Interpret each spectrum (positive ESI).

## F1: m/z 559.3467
[559.3458, 19] (precursor)
[428.2492, 19] (C19H34N5O6+)
[400.2566, 34] (C23H34N3O3+)
[382.2441, 21] (C18H32N5O4+)
[315.1668, 70] (C15H25NO6+•)
[298.1595, 19]
[297.1551, 100] (C13H21N4O4+)
[287.1706, 44] (C12H23N4O4+)
[270.1450, 14] (C14H22O5+•)
[269.1596, 39] (C12H21N4O3+)
[245.1833, 21]
[240.1357, 18] (C14H16N4+•)
[228.1341, 58] (C10H18N3O3+)
[202.0815, 23] (C7H12N3O4+)
[201.1223, 23] (C9H17N2O3+)
[173.1278, 37] (C8H17N2O2+)
[171.1118, 49] (C8H15N2O2+)
[159.0924, 13]
[155.1179, 22] (C8H15N2O+)
[143.1178, 14] (C7H15N2O+)
[129.1021, 16] (C6H13N2O+)
[86.0963, 87] (C5H12N+)
Annotation: C25H47N6O8+; most likely C25H46N6O8 as [M+H]+. No structure assigned. Likely class: Carboxylic acids and derivatives. Observed at 3.4 min.

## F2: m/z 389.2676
[372.2594, 16]
[371.2560, 40] (C24H35O3+ loss of H2O)
[354.2534, 23] (C24H34O2+•)
[353.2456, 100] (C24H33O2+ loss of 2 H2O)
[335.2362, 15] (C24H31O+ loss of 3 H2O)
[293.1869, 15]
[271.1664, 15]
[252.1851, 16] (C19H24+•)
[227.1439, 17]
[225.1628, 20] (C17H21+)
[223.1445, 14]
[211.1481, 15] (C16H19+)
[209.1318, 20] (C16H17+)
[183.1161, 21] (C14H15+)
[159.1156, 30] (C12H15+)
[157.0995, 20] (C12H13+)
[147.1150, 17]
[145.0989, 18]
[133.0990, 20]
[123.0777, 14]
[121.1009, 15] (C9H13+)
[95.0864, 26]
Annotation: The ion is C24H37O4+. Likely class: Steroids and steroid derivatives. Observed at 4.2 min.

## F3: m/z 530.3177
[399.2206, 7] (C18H31N4O6+)
[371.0585, 6]
[360.2130, 14]
[355.1823, 5] (C12H27N4O8+)
[286.1380, 6] (C12H20N3O5+)
[284.1933, 17]
[247.1294, 45]
[229.1173, 41] (C10H17N2O4+)
[212.0892, 12] (C8H12N4O3+•)
[201.1221, 40] (C9H17N2O3+)
[197.1305, 6]
[183.1147, 9]
[172.1165, 8]
[171.1115, 68] (C8H15N2O2+)
[157.1323, 12] (C8H17N2O+)
[144.1200, 10]
[143.1178, 100] (C7H15N2O+)
[132.1020, 14] (C6H14NO2+)
[129.1000, 10]
[120.0789, 11]
[110.0710, 10] (C5H8N3+)
[86.0965, 52] (C5H12N+)
Annotation: C24H44N5O8+; most likely C24H43N5O8 as [M+H]+. No structure assigned. Likely class: Carboxylic acids and derivatives. Observed at 3.8 min.

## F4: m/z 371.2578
[371.2570, 39] (precursor)
[354.2516, 27]
[353.2469, 100] (C24H33O2+ loss of H2O)
[336.2394, 20]
[335.2366, 65] (C24H31O+ loss of 2 H2O)
[317.2262, 22] (C24H29+ loss of 3 H2O)
[227.1426, 23] (C16H19O+)
[225.1644, 19]
[223.1478, 15] (C17H19+)
[211.1477, 31] (C16H19+)
[199.1464, 24] (C15H19+)
[197.1324, 46] (C15H17+)
[185.1320, 19] (C14H17+)
[183.1155, 20] (C14H15+)
[171.1174, 18]
[169.1002, 25] (C13H13+)
[159.1170, 29] (C12H15+)
[157.1002, 30] (C12H13+)
[145.1012, 21] (C11H13+)
[143.0844, 17] (C11H11+)
[133.1009, 24] (C10H13+)
[119.0849, 18] (C9H11+)
Annotation: The ion is C24H35O3+. Likely class: Steroids and steroid derivatives. Possibly formed in the source. Observed at 4.9 min.

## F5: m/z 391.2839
[356.2651, 34]
[355.2623, 100] (C24H35O2+ loss of 2 H2O)
[337.2531, 21]
[309.2581, 17]
[261.1837, 15] (C17H25O2+)
[227.1780, 13] (C17H23+)
[213.1631, 32] (C16H21+)
[211.1468, 15] (C16H19+)
[207.1378, 22] (C13H19O2+)
[201.1628, 13] (C15H21+)
[199.1476, 18] (C15H19+)
[173.1300, 13]
[161.1322, 26] (C12H17+)
[159.1165, 32] (C12H15+)
[149.1325, 12] (C11H17+)
[147.1172, 22] (C11H15+)
[145.1006, 26] (C11H13+)
[135.1172, 12] (C10H15+)
[133.1007, 15] (C10H13+)
[119.0845, 19] (C9H11+)
[105.0687, 15] (C8H9+)
[93.0699, 13]
Annotation: Level 2: cholic acid | C24H40O5 | [M+H-H2O]+ | CC(CCC(=O)O)C1CCC2C3C(O)CC4CC(O)CCC4(C)C3CC(O)C12C The spectrum does not separate it from Muricholic acid (CC(CCC(=O)O)C1CCC2C3C(O)C(O)C4CC(O)CCC4(C)C3CCC12C). Belongs to Steroids and steroid derivatives. Observed at 4.6 min.

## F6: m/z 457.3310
[439.3214, 38]
[421.3089, 22] (C29H41O2+ loss of 2 H2O)
[411.3246, 49] (C28H43O2+ loss of CH2O2)
[393.3143, 19] (C28H41O+ loss of CH2O2 + H2O)
[245.1537, 21]
[233.1532, 39] (C15H21O2+)
[231.1380, 41]
[217.1583, 26] (C15H21O+)
[201.1628, 24] (C15H21+)
[199.1481, 30] (C15H19+)
[193.1574, 28] (C13H21O+)
[189.1621, 32] (C14H21+)
[187.1479, 46] (C14H19+)
[185.1317, 50] (C14H17+)
[177.1634, 29] (C13H21+)
[175.1463, 38]
[161.1313, 32] (C12H17+)
[159.1160, 25] (C12H15+)
[149.1302, 24]
[149.0955, 100] (C10H13O+)
[119.0850, 21] (C9H11+)
[109.1009, 28] (C8H13+)
Annotation: C29H45O4+; most likely C29H44O4 as [M+H]+. No structure assigned. Observed at 5.3 min.
Structure candidates for C29H44O4 [M+H]+, most likely first: 9% 30-Norhederagenin, C=C1CCC2(C(=O)O)CCC3(C)C(=CCC4C5(C)CCC(O)C(C)(CO)C5CCC43C)C2C1; 4% CC(C)=CCCC1=C2C(CC3(C)C2CC(O)C2C4(C)CCC(O)C(C)C4CCC23C)OC1=O; 87% other

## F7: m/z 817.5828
[374.2767, 16]
[373.2734, 58] (C24H37O3+)
[356.2663, 27]
[355.2629, 100] (C24H35O2+)
[337.2522, 4] (C24H33O+)
Annotation: The ion is C48H81O10+. Likely class: Steroids and steroid derivatives. Observed at 5.2 min.
Structure candidates for C24H40O5 [2M+H]+, most likely first: 30% cholic acid, CC(CCC(=O)O)C1CCC2C3C(O)CC4CC(O)CCC4(C)C3CC(O)C12C; 70% other

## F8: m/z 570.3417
[536.3361, 8]
[534.3191, 11] (C33H44NO5+ loss of 2 H2O)
[518.3275, 8]
[516.3133, 10]
[488.3194, 8]
[353.2471, 20] (C24H33O2+)
[337.2521, 14] (C24H33O+)
[336.2403, 15]
[335.2355, 41] (C24H31O+)
[317.2267, 16]
[299.0912, 16] (C17H15O5+)
[288.0926, 13]
[287.0894, 39] (C16H15O5+)
[273.0769, 19] (C18H11NO2+•)
[253.1603, 7]
[209.1307, 9] (C16H17+)
[183.0830, 10]
[182.0810, 100] (C9H12NO3+)
[179.0338, 32] (C9H7O4+)
[167.0327, 8] (C8H7O4+)
[165.0540, 32] (C9H9O3+)
[136.0750, 45] (C8H10NO+)
Annotation: C33H48NO7+; most likely C33H47NO7 as [M+H]+. No structure assigned. Likely class: Steroids and steroid derivatives. Observed at 4.8 min.
Structure candidates for C33H47NO7 [M+H]+, most likely first: 14% CC(CCC(=O)NC(Cc1ccc(O)cc1)C(=O)O)C1CCC2C3C(=O)C(O)C4CC(O)CCC4(C)C3CCC12C (in silico); 86% other

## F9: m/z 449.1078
[274.0793, 18]
[273.0752, 100] (C15H13O5+)
[153.0176, 33] (C7H5O4+)
[147.0432, 16] (C9H7O2+)
Annotation: The ion is C21H21O11+. Likely class: Flavonoids. Observed at 3.6 min.

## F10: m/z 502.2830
[466.2610, 36] (C25H40NO5S+ loss of 2 H2O)
[449.2534, 14]
[448.2508, 40] (C25H38NO4S+ loss of 3 H2O)
[342.2536, 13] (C23H34O2+•)
[341.2456, 48] (C23H33O2+)
[324.2400, 25]
[323.2368, 97] (C23H31O+)
[305.2254, 28] (C23H29+)
[299.2358, 24] (C21H31O+)
[295.2401, 22] (C22H31+)
[282.2305, 17]
[281.2242, 63]
[263.1786, 12] (C20H23+)
[227.1416, 12] (C16H19O+)
[199.1471, 26] (C15H19+)
[173.1305, 19]
[161.1318, 32] (C12H17+)
[159.1163, 36] (C12H15+)
[147.1171, 18] (C11H15+)
[133.1003, 15] (C10H13+)
[126.0215, 100] (C2H8NO3S+)
[95.0848, 12] (C7H11+)
Annotation: C25H44NO7S+; most likely C25H43NO7S as [M+H]+. No structure assigned. Likely class: Steroids and steroid derivatives. Observed at 3.7 min.
Structure candidates for C25H43NO7S [M+H]+, most likely first: 21% CC(CC(=O)NCCS(=O)(=O)O)C1CCC2C3C(O)C(O)C4CC(O)CCC4(C)C3CCC12C (in silico); 5% CC12CCC(O)CC1CC(O)C1C2CC(O)C2(C)C(CCCC(=O)NCCS(=O)(=O)O)CCC12; 3% CC(CC(=O)NCCS(=O)(=O)O)C1CCC2C3C(O)CC4CC(O)CCC4(C)C3CC(O)C12C; 71% other

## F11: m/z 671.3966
[671.3994, 7] (precursor)
[500.2694, 11] (C22H38N5O8+)
[459.2430, 38] (C20H35N4O8+)
[441.2329, 11] (C20H33N4O7+)
[359.2013, 30]
[358.1958, 100] (C16H28N3O6+)
[328.1526, 10] (C19H22NO4+)
[314.2059, 13] (C15H28N3O4+)
[310.1390, 10] (C14H20N3O5+)
[270.1071, 10] (C11H16N3O5+)
[261.1431, 9] (C11H21N2O5+)
[243.1326, 20] (C11H19N2O4+)
[228.1041, 11]
[227.1019, 64] (C10H15N2O4+)
[213.1594, 32] (C11H21N2O2+)
[199.1073, 32] (C9H15N2O3+)
[197.1257, 7]
[185.1639, 28] (C10H21N2O+)
[181.0969, 16] (C9H13N2O2+)
[171.1106, 10]
[136.0760, 7] (C8H10NO+)
[129.1012, 7] (C6H13N2O+)
Annotation: C31H55N6O10+; most likely C31H54N6O10 as [M+H]+. No structure assigned. Observed at 3.5 min.

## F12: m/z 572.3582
[536.3370, 15] (C33H46NO5+ loss of 2 H2O)
[519.3275, 23]
[518.3266, 56] (C33H44NO4+ loss of 3 H2O)
[355.2628, 19] (C24H35O2+)
[338.2540, 17]
[337.2520, 75] (C24H33O+)
[320.2454, 10]
[319.2420, 33] (C24H31+)
[264.1227, 9] (C14H18NO4+ (*C(C)CCC(=O)NC(Cc1ccc(O)cc1)C(=O)O))
[229.1562, 7]
[227.1819, 9]
[227.1424, 18] (C16H19O+)
[225.1624, 8] (C17H21+)
[213.1630, 18] (C16H21+)
[209.1327, 18]
[199.1470, 8] (C15H19+)
[183.0847, 12]
[182.0799, 100] (C9H12NO3+ (*NC(Cc1ccc(O)cc1)C(=O)O))
[165.0534, 27] (C9H9O3+ (*C(Cc1ccc(O)cc1)C(=O)O))
[147.1170, 8] (C11H15+)
[136.0742, 33] (C8H10NO+ tyrosine immonium)
[120.0803, 7]
Annotation: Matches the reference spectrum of Tyr-CA. Formula C33H49NO7, ion [M+H]+, structure CC(CCC(=O)NC(Cc1ccc(O)cc1)C(=O)O)C1CCC2C3C(O)CC4CC(O)CCC4(C)C3CC(O)C12C. Observed at 5.0 min.

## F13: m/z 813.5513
[408.2825, 12]
[407.2791, 39] (C24H39O5+)
[390.2716, 17]
[389.2686, 62] (C24H37O4+)
[372.2603, 12]
[371.2576, 47] (C24H35O3+)
[355.2569, 6]
[354.2513, 27]
[353.2470, 100] (C24H33O2+)
[336.2401, 5]
[335.2372, 20]
[317.2276, 4]
[307.2422, 6]
[271.1694, 8]
[245.1536, 6] (C16H21O2+)
[243.1377, 5] (C16H19O2+)
Annotation: The ion is C48H77O10+. Likely class: Steroids and steroid derivatives. Observed at 4.9 min.

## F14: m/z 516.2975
[481.2821, 17]
[480.2773, 43] (C26H42NO5S+ loss of 2 H2O)
[463.2690, 20]
[462.2668, 80] (C26H40NO4S+ loss of 3 H2O)
[356.2661, 9]
[355.2624, 30] (C24H35O2+)
[338.2560, 25]
[337.2517, 78] (C24H33O+)
[325.2539, 10] (C20H37OS+)
[320.2446, 9]
[319.2436, 40] (C21H35S+)
[227.1429, 13] (C16H19O+)
[213.1636, 19] (C16H21+)
[208.0630, 23] (C7H14NO4S+ (*C(C)CCC(=O)NCCS(=O)(=O)O))
[199.1464, 17] (C15H19+)
[185.1326, 14] (C14H17+)
[173.1297, 12]
[161.1321, 19] (C12H17+)
[159.1163, 25] (C12H15+)
[147.1160, 11] (C11H15+)
[145.1002, 10] (C11H13+)
[126.0213, 100] (C2H8NO3S+)
Annotation: Putatively taurohyocholic acid (C26H45NO7S, [M+H]+): CC(CCC(=O)NCCS(=O)(=O)O)C1CCC2C3C(O)C(O)C4CC(O)CCC4(C)C3CCC12C. Compound class: Steroids and steroid derivatives. Observed at 4.0 min.

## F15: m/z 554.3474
[536.3350, 11]
[519.3325, 8]
[518.3275, 20]
[500.3167, 16]
[490.3287, 6]
[472.3198, 8] (C32H42NO2+ loss of CH6O4)
[371.2589, 8]
[354.2527, 10]
[353.2466, 39] (C24H33O2+)
[336.2383, 22]
[335.2368, 80] (C24H31O+)
[318.2284, 6]
[317.2270, 29]
[307.2410, 9] (C23H31+)
[253.1569, 8] (C18H21O+)
[235.1488, 7]
[227.1429, 21] (C16H19O+)
[209.1309, 10] (C16H17+)
[199.1460, 10]
[167.0890, 8]
[166.0856, 100] (C9H12NO2+)
[120.0800, 61] (C8H10N+)
Annotation: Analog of Phe-gMCA (CC(CCC(=O)NC(Cc1ccccc1)C(=O)O)C1CCC2C3C(O)C(O)C4CC(O)CCC4(C)C3CCC12C); mass difference -2.0157, -H2. (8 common, 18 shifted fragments) So [M+H]+ of C33H47NO6. The scaffold is a hypothesis. Observed at 5.3 min.

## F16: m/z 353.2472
[353.2469, 46] (precursor)
[335.2363, 41] (C24H31O+ loss of H2O)
[317.2262, 40] (C24H29+ loss of 2 H2O)
[297.1843, 56] (C20H25O2+ loss of C4H8)
[285.1845, 28] (C19H25O2+ loss of C5H8)
[271.1687, 50] (C18H23O2+ loss of C6H10)
[253.1581, 58] (C18H21O+)
[245.1532, 62] (C16H21O2+)
[235.1474, 100] (C18H19+)
[227.1423, 47] (C16H19O+)
[225.1629, 58] (C17H21+)
[209.1320, 55] (C16H17+)
[199.1469, 38] (C15H19+)
[197.1313, 34] (C15H17+)
[196.1239, 30] (C15H16+•)
[185.1318, 53] (C14H17+)
[183.1161, 59] (C14H15+)
[171.1157, 37] (C13H15+)
[169.1002, 44] (C13H13+)
[157.1007, 58] (C12H13+)
[145.1006, 67] (C11H13+)
[143.0847, 83] (C11H11+)
Annotation: The ion is C24H33O2+. Likely class: Steroids and steroid derivatives. Possibly formed in the source. Observed at 4.9 min.

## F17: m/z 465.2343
[295.1313, 16] (C19H19O3+)
[215.1393, 4]
[171.1120, 7] (C8H15N2O2+)
[148.0602, 9] (C5H10NO4+)
[143.1170, 27] (C7H15N2O+)
[129.1028, 6]
[121.0825, 11]
[120.0800, 100] (C8H10N+)
[110.0717, 5]
[86.0965, 11] (C5H12N+)
Annotation: C22H33N4O7+; most likely C22H32N4O7 as [M+H]+. No structure assigned. Likely class: Polypeptides. Observed at 3.3 min.
Structure candidates for C22H32N4O7 [M+H]+, most likely first: 16% CC(C)CC(NC(=O)CN)C(=O)NC(Cc1ccccc1)C(=O)NC(CCC(=O)O)C(=O)O (in silico); 4% CCC(C)C(NC(=O)CN)C(=O)NC(Cc1ccccc1)C(=O)NC(CCC(=O)O)C(=O)O (in silico); 80% other

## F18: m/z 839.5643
[836.5378, 5]
[448.2737, 15]
[447.2715, 21]
[432.2788, 10]
[431.2747, 44] (C24H40NaO5+)
[430.2643, 64] (C33H34+•)
[429.2609, 100]
Annotation: The ion is C48H80NaO10+. Likely class: Steroids and steroid derivatives. Observed at 4.9 min.

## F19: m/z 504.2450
[317.1310, 13]
[316.1299, 56] (C18H20O5+•)
[300.1582, 10] (C18H22NO3+)
[270.1222, 29] (C15H16N3O2+)
[258.1431, 12] (C11H20N3O4+)
[240.1339, 17] (C11H18N3O3+)
[229.1549, 9]
[205.0956, 24] (C11H13N2O2+)
[195.0880, 25] (C10H13NO3+•)
[189.0741, 11]
[188.0689, 51] (C11H10NO2+)
[187.0851, 9] (C11H11N2O+)
[172.1136, 14]
[171.1121, 49] (C8H15N2O2+)
[159.0907, 17] (C10H11N2+)
[155.0813, 15] (C7H11N2O2+)
[144.1176, 16]
[143.1175, 100] (C7H15N2O+)
[132.1022, 13] (C6H14NO2+)
[130.0661, 12]
[102.0541, 14] (C4H8NO2+)
[86.0957, 27] (C5H12N+)
Annotation: C24H34N5O7+; most likely C24H33N5O7 as [M+H]+. No structure assigned. Likely class: Polypeptides. Observed at 3.4 min.
Structure candidates for C24H33N5O7 [M+H]+, most likely first: 6% CC(C)CC(NC(=O)CN)C(=O)NC(CCC(=O)O)C(=O)NC(Cc1c[nH]c2ccccc12)C(=O)O (in silico); 4% CCC(C)C(NC(=O)CN)C(=O)NC(CCC(=O)O)C(=O)NC(Cc1c[nH]c2ccccc12)C(=O)O (in silico); 90% other

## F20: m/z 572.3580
[536.3375, 10]
[519.3298, 5] (C30H47O7+ loss of C3H3N)
[518.3232, 13] (C33H44NO4+ loss of 3 H2O)
[355.2629, 7] (C24H35O2+)
[338.2535, 6]
[337.2521, 24] (C24H33O+)
[319.2419, 10] (C24H31+)
[264.1228, 6] (C14H18NO4+)
[183.0835, 13]
[182.0805, 100] (C9H12NO3+)
[165.0542, 43] (C9H9O3+)
[161.1318, 7] (C12H17+)
[159.1154, 5] (C12H15+)
[137.0777, 4]
[136.0745, 42] (C8H10NO+)
Annotation: Tyr-CA, CC(CCC(=O)NC(Cc1ccc(O)cc1)C(=O)O)C1CCC2C3C(O)CC4CC(O)CCC4(C)C3CC(O)C12C or a close isomer (C33H49NO7, [M+H]+). Likely class: Steroids and steroid derivatives. Observed at 4.6 min.
Structure candidates for C33H49NO7 [M+H]+, most likely first: 41% Tyr-CA, CC(CCC(=O)NC(Cc1ccc(O)cc1)C(=O)O)C1CCC2C3C(O)CC4CC(O)CCC4(C)C3CC(O)C12C; 3% CC(CCC(=O)NC(Cc1ccc(O)cc1)C(=O)O)C1C(O)CC2C3C(O)CC4CC(O)CCC4(C)C3CCC21C (in silico); 56% other

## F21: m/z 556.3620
[521.3421, 5]
[520.3416, 8] (C33H46NO4+ loss of 2 H2O)
[502.3303, 6] (C33H44NO3+ loss of 3 H2O)
[355.2626, 5] (C24H35O2+)
[353.2480, 8]
[337.2507, 14] (C24H33O+)
[335.2323, 6]
[319.2427, 6]
[307.2409, 8] (C23H31+)
[243.1369, 6] (C16H19O2+)
[167.0876, 11]
[166.0852, 100] (C9H12NO2+)
[159.1153, 4] (C12H15+)
[121.0824, 6]
[120.0801, 40] (C8H10N+)
Annotation: Phe-CA, CC(CCC(=O)NC(Cc1ccccc1)C(=O)O)C1CCC2C3C(O)CC4CC(O)CCC4(C)C3CC(O)C12C or a close isomer (C33H49NO6, [M+H]+). Likely class: Steroids and steroid derivatives. Observed at 5.3 min.

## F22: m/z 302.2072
[144.1195, 10]
[143.1168, 100] (C7H15N2O+)
[86.0963, 90] (C5H12N+)
Annotation: C14H28N3O4+; most likely C14H27N3O4 as [M+H]+. No structure assigned. Observed at 3.0 min.
Structure candidates for C14H27N3O4 [M+H]+, most likely first: 17% Gly-Ile-Ile, CCC(C)C(NC(=O)C(NC(=O)CN)C(C)CC)C(=O)O; 5% Gly-Leu-Ile, CCC(C)C(NC(=O)C(CC(C)C)NC(=O)CN)C(=O)O; 4% Gly-Ile-Leu, CCC(C)C(NC(=O)CN)C(=O)NC(CC(C)C)C(=O)O; 74% other

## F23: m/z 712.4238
[712.4233, 8] (precursor)
[510.2905, 5] (C24H40N5O7+)
[488.2624, 5]
[487.2592, 27]
[486.2565, 100] (C23H38N2O9+•)
[468.2491, 5]
[398.2106, 9]
[397.2080, 34]
[369.2137, 14]
[300.1514, 7]
[285.1259, 10]
[284.1241, 57]
[256.1293, 6] (C12H14N7+)
[215.1409, 4]
[203.1375, 5] (C9H19N2O3+)
[199.1783, 6]
[155.0809, 15] (C7H11N2O2+)
Annotation: C33H58N7O10+; most likely C33H57N7O10 as [M+H]+. No structure assigned. Likely class: Carboxylic acids and derivatives. Observed at 3.5 min.

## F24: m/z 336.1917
[279.1698, 5] (C15H23N2O3+ loss of C2H3NO)
[277.1390, 6]
[235.1132, 5]
[185.0945, 5] (C13H13O+)
[171.1077, 5]
[166.0844, 20]
[144.1207, 10]
[143.1173, 100] (C7H15N2O+)
[141.0994, 5]
[136.0746, 6] (C8H10NO+)
[130.0647, 11] (C9H8N+)
[121.0836, 12]
[120.0791, 80]
[110.0701, 6] (C5H8N3+)
[87.1019, 5]
[86.0957, 43] (C5H12N+)
Annotation: C17H26N3O4+; most likely C17H25N3O4 as [M+H]+. No structure assigned. Observed at 3.4 min.
Structure candidates for C17H25N3O4 [M+H]+, most likely first: 20% Gly-Leu-Phe, CC(C)CC(NC(=O)CN)C(=O)NC(Cc1ccccc1)C(=O)O; 5% Leu-Gly-Phe, CC(C)CC(N)C(=O)NCC(=O)NC(Cc1ccccc1)C(=O)O; 4% Val-Ala-Phe, CC(NC(=O)C(N)C(C)C)C(=O)NC(Cc1ccccc1)C(=O)O; 71% other

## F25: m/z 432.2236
[262.1165, 8] (C13H16N3O3+)
[246.0938, 6]
[245.0913, 64] (C13H13N2O3+)
[203.0794, 5]
[173.1301, 6]
[170.0601, 10] (C11H8NO+)
[160.0933, 11]
[159.0908, 100] (C10H11N2+)
[144.1207, 5]
[144.0799, 30] (C10H10N+)
[143.1162, 21]
[132.0787, 12]
[130.0641, 6] (C9H8N+)
[129.1022, 4] (C6H13N2O+)
[120.0808, 9] (C8H10N+)
[86.0952, 8] (C5H12N+)
Annotation: C21H30N5O5+; most likely C21H29N5O5 as [M+H]+. No structure assigned. Likely class: Polypeptides. Observed at 3.3 min.

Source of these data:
Source: Mus musculus
Instrument: maXis
Study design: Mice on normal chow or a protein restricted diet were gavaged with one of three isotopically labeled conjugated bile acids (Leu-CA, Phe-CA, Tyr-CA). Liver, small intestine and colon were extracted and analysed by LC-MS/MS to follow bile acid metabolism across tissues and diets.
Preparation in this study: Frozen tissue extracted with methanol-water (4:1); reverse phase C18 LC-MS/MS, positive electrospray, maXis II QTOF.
Medium: normal chow
Treatment: gavage of labeled Leu-CA
Sex: male
Material: small intestine
Extract: methanol-water (4:1)
Latitude and longitude as deposited: 32.88 N, 117.23 W
Method: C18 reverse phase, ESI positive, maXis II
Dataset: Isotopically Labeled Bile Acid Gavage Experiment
